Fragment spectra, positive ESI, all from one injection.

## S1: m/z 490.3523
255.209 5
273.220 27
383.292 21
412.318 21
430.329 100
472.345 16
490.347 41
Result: The ion is C29H48NO5+. Class: Steroids and steroid derivatives. tR 6.3 min.
Fragment ions: 490.347 C29H48NO5+ precursor | 430.329 C27H44NO3+ | 412.318 C27H42NO2+ | 383.292 C26H39O2+ | 273.220 C19H29O+ | 255.209 C19H27+

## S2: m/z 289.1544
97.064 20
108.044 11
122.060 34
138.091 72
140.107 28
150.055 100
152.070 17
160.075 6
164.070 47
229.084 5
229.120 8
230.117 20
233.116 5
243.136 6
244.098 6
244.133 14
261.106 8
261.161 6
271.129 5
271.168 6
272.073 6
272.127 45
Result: The ion is C16H21N2O3+. tR 6.0 min.
Fragment ions: 272.127 C16H18NO3+ | 244.133 C15H18NO2+ | 233.116 C14H17O3+ | 230.117 C14H16NO2+ | 229.120 C15H17O2+ | 229.084 C14H13O3+ | 164.070 C9H10NO2+ | 160.075 C10H10NO+ | 152.070 C8H10NO2+ | 150.055 C8H8NO2+ | 140.107 C8H14NO+ | 138.091 C8H12NO+ | 122.060 C7H8NO+ | 108.044 C6H6NO+ | 97.064 C6H9O+

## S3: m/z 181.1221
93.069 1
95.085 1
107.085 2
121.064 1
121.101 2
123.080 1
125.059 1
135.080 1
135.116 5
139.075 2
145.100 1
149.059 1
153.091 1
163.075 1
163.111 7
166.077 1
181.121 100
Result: Formula C11H16O2, ion [M+H]+. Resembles Dihydroactinidiolide (CC1(C)CCCC2(C)OC(=O)C=C12) but not peak for peak; possibly an isomer. Class: Organoheterocyclic compounds / Benzofurans. tR 6.9 min.
Fragment ions: 181.121 C11H17O2+ precursor | 163.111 C11H15O+ | 145.100 C11H13+ | 139.075 C8H11O2+ | 135.116 C10H15+ | 125.059 C7H9O2+ | 123.080 C8H11O+ | 121.101 C9H13+ | 107.085 C8H11+ | 95.085 C7H11+ | 93.069 C7H9+

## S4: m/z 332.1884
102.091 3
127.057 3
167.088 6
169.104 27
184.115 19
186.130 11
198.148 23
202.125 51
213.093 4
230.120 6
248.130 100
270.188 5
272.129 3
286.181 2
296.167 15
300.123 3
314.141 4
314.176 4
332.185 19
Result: Likely formula C16H29NO4S ([M+H]+, ion C16H30NO4S+). tR 6.1 min.
Fragment ions: 332.185 C16H30NO4S+ precursor | 314.176 C16H28NO3S+ | 296.167 C16H26NO2S+ | 270.188 C15H28NOS+ | 248.130 C11H22NO3S+ | 230.120 C11H20NO2S+ | 213.093 C11H17O2S+ | 202.125 C10H20NOS+ | 198.148 C11H20NO2+ | 186.130 C10H20NS+ | 184.115 C10H18NS+ | 169.104 C10H17S+ | 167.088 C10H15S+

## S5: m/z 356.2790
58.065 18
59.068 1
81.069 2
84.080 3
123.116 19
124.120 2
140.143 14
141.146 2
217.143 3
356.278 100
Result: The ion is C20H38NO4+. Class: Fatty Acyls. tR 6.5 min.
Fragment ions: 356.278 C20H38NO4+ precursor | 217.143 C11H21O4+ | 140.143 C9H18N+ | 123.116 C9H15+ | 84.080 C5H10N+ | 81.069 C6H9+ | 58.065 C3H8N+

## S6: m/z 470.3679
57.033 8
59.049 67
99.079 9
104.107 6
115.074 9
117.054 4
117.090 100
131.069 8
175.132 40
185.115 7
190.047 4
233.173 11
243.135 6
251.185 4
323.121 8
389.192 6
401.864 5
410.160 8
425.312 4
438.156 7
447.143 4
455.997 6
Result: Likely formula C23H48O8 ([M+NH4]+, ion C23H52NO8+). Class: Organooxygen compounds. tR 6.5 min.
Chance of each structure for C23H48O8 [M+NH4]+: CCOCC(C)OCC(C)OCC(C)OCC(C)OCC(C)OCC(C)OCC(C)O 0.18 | CCOC(C)COC(C)COC(C)COC(C)COC(C)COC(C)COC(C)CO 0.18 | none of these 0.64
Fragment ions: 233.173 C12H25O4+ | 185.115 C10H17O3+ | 175.132 C9H19O3+ | 131.069 C6H11O3+ | 117.090 C6H13O2+ | 115.074 C6H11O2+ | 99.079 C6H11O+ | 59.049 C3H7O+ | 57.033 C3H5O+

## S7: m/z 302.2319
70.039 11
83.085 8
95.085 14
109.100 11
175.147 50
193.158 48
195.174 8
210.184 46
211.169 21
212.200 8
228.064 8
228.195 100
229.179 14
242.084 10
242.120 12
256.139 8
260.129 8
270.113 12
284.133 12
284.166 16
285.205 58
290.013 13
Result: The ion is C16H32NO4+. tR 6.7 min.
Fragment ions: 285.205 C16H29O4+ | 229.179 C13H25O3+ | 228.195 C13H26NO2+ | 212.200 C13H26NO+ | 211.169 C13H23O2+ | 210.184 C13H24NO+ | 195.174 C13H23O+ | 193.158 C13H21O+ | 175.147 C13H19+ | 109.100 C8H13+ | 95.085 C7H11+ | 83.085 C6H11+

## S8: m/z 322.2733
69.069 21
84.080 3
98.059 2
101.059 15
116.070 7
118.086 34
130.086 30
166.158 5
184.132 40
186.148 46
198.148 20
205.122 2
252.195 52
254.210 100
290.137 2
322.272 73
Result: The ion is C20H36NO2+. tR 6.7 min.
Fragment ions: 322.272 C20H36NO2+ precursor | 254.210 C15H28NO2+ | 252.195 C15H26NO2+ | 198.148 C11H20NO2+ | 186.148 C10H20NO2+ | 184.132 C10H18NO2+ | 166.158 C11H20N+ | 130.086 C6H12NO2+ | 118.086 C5H12NO2+ | 116.070 C5H10NO2+ | 101.059 C5H9O2+ | 69.069 C5H9+

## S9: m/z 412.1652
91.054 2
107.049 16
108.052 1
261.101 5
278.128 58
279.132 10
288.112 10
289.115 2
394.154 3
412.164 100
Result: [M+H]+ of Coelenteramide (C25H21N3O3); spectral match. O=C(Cc1ccc(O)cc1)Nc1ncc(-c2ccc(O)cc2)nc1Cc1ccccc1. Class: Benzene and substituted derivatives. tR 6.8 min.
Fragment ions: 412.164 C25H22N3O3+ precursor | 394.154 C25H20N3O2+ | 288.112 C18H14N3O+ | 278.128 C17H16N3O+ (*Nc1ncc(-c2ccc(O)cc2)nc1Cc1ccccc1) | 261.101 C17H13N2O+ (*c1ncc(-c2ccc(O)cc2)nc1Cc1ccccc1) | 107.049 C7H7O+ hydroxybenzyl | 91.054 C7H7+ benzyl/tropylium

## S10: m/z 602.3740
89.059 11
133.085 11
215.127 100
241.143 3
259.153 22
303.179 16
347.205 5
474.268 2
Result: Likely formula C27H52O13 ([M+NH4]+, ion C27H56NO13+). tR 6.0 min.
Chance of each structure for C27H52O13 [M+NH4]+: O=C(O)CCCCCCCC(=O)OCCOCCOCCOCCOCCOCCOCCOCCOCCO (in silico) 0.15 | O=C(CCCCCCCC(=O)OCCOCCOCCOCCOCCO)OCCOCCOCCOCCO (in silico) 0.07 | none of these 0.78
Fragment ions: 303.179 C15H27O6+ | 259.153 C13H23O5+ | 215.127 C11H19O4+ | 133.085 C6H13O3+ | 89.059 C4H9O2+

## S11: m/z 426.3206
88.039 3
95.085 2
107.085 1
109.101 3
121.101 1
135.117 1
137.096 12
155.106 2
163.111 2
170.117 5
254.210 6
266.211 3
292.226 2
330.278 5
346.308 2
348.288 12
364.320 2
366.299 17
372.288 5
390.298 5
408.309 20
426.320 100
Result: Likely formula C24H43NO5 ([M+H]+, ion C24H44NO5+). tR 6.7 min.
Fragment ions: 426.320 C24H44NO5+ precursor | 408.309 C24H42NO4+ | 390.298 C24H40NO3+ | 372.288 C24H38NO2+ | 366.299 C22H40NO3+ | 364.320 C23H42NO2+ | 348.288 C22H38NO2+ | 346.308 C23H40NO+ | 330.278 C22H36NO+ | 292.226 C18H30NO2+ | 266.211 C16H28NO2+ | 254.210 C15H28NO2+ | 170.117 C9H16NO2+ | 163.111 C11H15O+ | 155.106 C9H15O2+ | 137.096 C9H13O+ | 135.117 C10H15+ | 121.101 C9H13+ | 109.101 C8H13+ | 107.085 C8H11+ | 95.085 C7H11+ | 88.039 C3H6NO2+

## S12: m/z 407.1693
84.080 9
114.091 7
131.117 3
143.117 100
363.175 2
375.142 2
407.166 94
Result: Formula only (level 4): C22H25ClF2N2O, [M+H]+. tR 6.2 min.
Fragment ions: 407.166 C22H26ClF2N2O+ precursor | 143.117 C7H15N2O+ | 114.091 C6H12NO+ | 84.080 C5H10N+

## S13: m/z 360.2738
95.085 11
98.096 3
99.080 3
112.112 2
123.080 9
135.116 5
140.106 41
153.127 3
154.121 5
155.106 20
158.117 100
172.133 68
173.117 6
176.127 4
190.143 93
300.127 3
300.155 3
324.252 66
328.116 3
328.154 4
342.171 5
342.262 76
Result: Likely formula C19H37NO5 ([M+H]+, ion C19H38NO5+). tR 6.7 min.
Fragment ions: 342.262 C19H36NO4+ | 324.252 C19H34NO3+ | 190.143 C9H20NO3+ | 176.127 C8H18NO3+ | 173.117 C9H17O3+ | 172.133 C9H18NO2+ | 158.117 C8H16NO2+ | 155.106 C9H15O2+ | 154.121 C9H16NO+ | 140.106 C8H14NO+ | 135.116 C10H15+ | 123.080 C8H11O+ | 95.085 C7H11+

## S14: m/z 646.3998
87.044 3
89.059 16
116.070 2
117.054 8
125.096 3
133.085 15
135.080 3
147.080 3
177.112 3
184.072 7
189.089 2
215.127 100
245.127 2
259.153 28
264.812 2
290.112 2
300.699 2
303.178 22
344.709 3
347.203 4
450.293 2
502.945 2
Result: Likely formula C29H56O14 ([M+NH4]+, ion C29H60NO14+). tR 6.1 min.
Chance of each structure for C29H56O14 [M+NH4]+: O=C(O)CCCCCCCC(=O)OCCOCCOCCOCCOCCOCCOCCOCCOCCOCCO (in silico) 0.16 | none of these 0.84
Fragment ions: 303.178 C15H27O6+ | 259.153 C13H23O5+ | 215.127 C11H19O4+ | 133.085 C6H13O3+ | 117.054 C5H9O3+ | 89.059 C4H9O2+

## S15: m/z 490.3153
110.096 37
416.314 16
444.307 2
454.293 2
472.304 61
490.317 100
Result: The ion is C28H44NO6+. tR 6.1 min.
Chance of each structure for C28H43NO6 [M+H]+: Borrelidin, CC1CC(C)CC(C)C(O)C(C#N)=CC=CCC(C2CCCC2C(=O)O)OC(=O)CC(O)C(C)C1 0.14 | none of these 0.86
Fragment ions: 490.317 C28H44NO6+ precursor | 472.304 C28H42NO5+ | 416.314 C26H42NO3+ | 110.096 C7H12N+

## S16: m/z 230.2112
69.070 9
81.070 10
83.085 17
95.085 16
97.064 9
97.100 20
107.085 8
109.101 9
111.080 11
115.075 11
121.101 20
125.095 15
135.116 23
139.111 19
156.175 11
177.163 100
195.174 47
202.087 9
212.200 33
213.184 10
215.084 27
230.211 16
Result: The ion is C13H28NO2+. tR 6.6 min.
Fragment ions: 230.211 C13H28NO2+ precursor | 213.184 C13H25O2+ | 212.200 C13H26NO+ | 195.174 C13H23O+ | 177.163 C13H21+ | 156.175 C10H22N+ | 135.116 C10H15+ | 125.095 C8H13O+ | 121.101 C9H13+ | 115.075 C6H11O2+ | 111.080 C7H11O+ | 109.101 C8H13+ | 107.085 C8H11+ | 97.100 C7H13+ | 97.064 C6H9O+ | 95.085 C7H11+ | 83.085 C6H11+ | 81.070 C6H9+ | 69.070 C5H9+

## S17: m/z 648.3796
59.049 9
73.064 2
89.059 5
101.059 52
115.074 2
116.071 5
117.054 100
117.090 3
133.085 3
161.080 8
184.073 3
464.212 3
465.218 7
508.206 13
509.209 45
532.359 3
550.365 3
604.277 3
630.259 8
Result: Likely formula C28H54O15 ([M+NH4]+, ion C28H58NO15+). Class: Carboxylic acids and derivatives. tR 6.0 min.
Chance of each structure for C28H54O15 [M+NH4]+: CCOC(=O)CCOCCOCCOCCOCCOCCOCCOCCOCCOCCOCCOCC(=O)OC 0.15 | CCC(=O)OCCOCCOCCOCCOCCOCCOCCOCCOCCOCCOCCOCC(=O)OC (in silico) 0.06 | COC(=O)CCOCCOCCOCCOCCOCCOCCOCCOCCOCCOCCOCCOC(C)=O 0.04 | none of these 0.75
Fragment ions: 161.080 C7H13O4+ | 117.054 C5H9O3+ | 101.059 C5H9O2+ | 89.059 C4H9O2+ | 59.049 C3H7O+

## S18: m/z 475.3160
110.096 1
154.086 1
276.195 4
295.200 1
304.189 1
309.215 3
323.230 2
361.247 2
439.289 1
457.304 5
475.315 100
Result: Tentative composition C27H43N2O5+. tR 6.3 min.
Fragment ions: 475.315 C27H43N2O5+ precursor | 457.304 C27H41N2O4+ | 361.247 C21H33N2O3+ | 309.215 C17H29N2O3+ | 304.189 C18H26NO3+ | 295.200 C16H27N2O3+ | 276.195 C17H26NO2+ | 154.086 C8H12NO2+ | 110.096 C7H12N+

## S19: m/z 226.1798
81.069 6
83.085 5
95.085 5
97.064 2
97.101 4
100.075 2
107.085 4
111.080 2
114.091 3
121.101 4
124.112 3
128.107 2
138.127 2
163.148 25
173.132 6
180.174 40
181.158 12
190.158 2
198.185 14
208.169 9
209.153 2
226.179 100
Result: The ion is C13H24NO2+. tR 6.4 min.
Fragment ions: 226.179 C13H24NO2+ precursor | 209.153 C13H21O2+ | 208.169 C13H22NO+ | 198.185 C12H24NO+ | 190.158 C13H20N+ | 181.158 C12H21O+ | 180.174 C12H22N+ | 173.132 C13H17+ | 163.148 C12H19+ | 138.127 C9H16N+ | 128.107 C7H14NO+ | 124.112 C8H14N+ | 121.101 C9H13+ | 114.091 C6H12NO+ | 111.080 C7H11O+ | 107.085 C8H11+ | 100.075 C5H10NO+ | 97.101 C7H13+ | 97.064 C6H9O+ | 95.085 C7H11+ | 83.085 C6H11+ | 81.069 C6H9+

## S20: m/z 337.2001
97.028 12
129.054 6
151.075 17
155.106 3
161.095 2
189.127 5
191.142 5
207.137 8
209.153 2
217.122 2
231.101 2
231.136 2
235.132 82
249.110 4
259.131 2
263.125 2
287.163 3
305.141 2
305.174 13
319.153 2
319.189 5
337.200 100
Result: The ion is C19H29O5+. tR 6.5 min.
Fragment ions: 337.200 C19H29O5+ precursor | 319.189 C19H27O4+ | 305.174 C18H25O4+ | 249.110 C14H17O4+ | 235.132 C14H19O3+ | 207.137 C13H19O2+ | 191.142 C13H19O+ | 189.127 C13H17O+ | 151.075 C9H11O2+ | 129.054 C6H9O3+ | 97.028 C5H5O2+

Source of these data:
Source given for the study: environmental samples
Acquired on: LTQ Orbitrap Elite
Run details: method: LC-MS/MS positive mode, LTQ Orbitrap Elite; latitude and longitude as deposited: 32.54 N, 117.13 W; site: Border Field; setting: surf zone; extract: PPL solid-phase extraction; material: seawater or river water
Study: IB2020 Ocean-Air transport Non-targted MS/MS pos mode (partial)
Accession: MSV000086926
